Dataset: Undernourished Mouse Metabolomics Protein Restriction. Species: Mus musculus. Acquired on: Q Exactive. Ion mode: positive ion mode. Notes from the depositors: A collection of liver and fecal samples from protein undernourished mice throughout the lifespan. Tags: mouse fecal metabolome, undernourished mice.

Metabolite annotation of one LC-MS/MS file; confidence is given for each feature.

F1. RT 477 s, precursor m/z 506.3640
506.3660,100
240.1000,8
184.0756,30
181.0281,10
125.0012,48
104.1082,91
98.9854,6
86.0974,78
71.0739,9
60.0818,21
Level 3: C26H52NO6P | [M+H]+ | LPC O-18:2 or isomer.
Annotated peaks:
86.0974 = C5H12N+
98.9854 = H4O4P+
104.1082 = C5H14NO+
125.0012 = C2H6O4P+
184.0756 = C12H10NO+
506.3660 = precursor

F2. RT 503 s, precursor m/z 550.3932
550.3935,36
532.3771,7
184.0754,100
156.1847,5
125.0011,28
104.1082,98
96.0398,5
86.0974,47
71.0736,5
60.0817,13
The ion is C28H57NO7P+. (p = 1.00).
Annotated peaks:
60.0817 = C3H10N+
86.0974 = C5H12N+
104.1082 = C5H14NO+
125.0011 = C2H6O4P+
184.0754 = C12H10NO+
532.3771 = C28H55NO6P+ (loss of H2O)
550.3935 = precursor

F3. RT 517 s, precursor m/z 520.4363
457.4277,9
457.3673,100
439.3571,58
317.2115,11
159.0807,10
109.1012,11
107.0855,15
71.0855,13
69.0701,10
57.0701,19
Likely formula C32H54O4 ([M+NH4]+, ion C32H58NO4+). (p = 0.93).
Annotated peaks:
57.0701 = C4H9+
69.0701 = C5H9+
71.0855 = C5H11+
107.0855 = C8H11+
109.1012 = C8H13+
159.0807 = C11H11O+
439.3571 = C30H47O2+ (loss of C2H11NO2)
457.3673 = C30H49O3+ (loss of C2H9NO)
Candidates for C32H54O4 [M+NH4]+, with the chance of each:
diethyl 3,5-didecylbenzene-1,2-dicarboxylate, CCCCCCCCCCc1cc(CCCCCCCCCC)c(C(=O)OCC)c(C(=O)OCC)c1 (0.14)
none of these (0.86)

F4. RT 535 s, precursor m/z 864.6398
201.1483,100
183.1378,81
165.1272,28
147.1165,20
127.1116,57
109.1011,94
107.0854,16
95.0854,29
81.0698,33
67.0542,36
Likely formula C46H86O13 ([M+NH4]+, ion C46H90NO13+). (p = 0.91).
Annotated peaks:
67.0542 = C5H7+
81.0698 = C6H9+
95.0854 = C7H11+
107.0854 = C8H11+
109.1011 = C8H13+
127.1116 = C8H15O+
147.1165 = C11H15+
165.1272 = C11H17O+
183.1378 = C11H19O2+
201.1483 = C11H21O3+
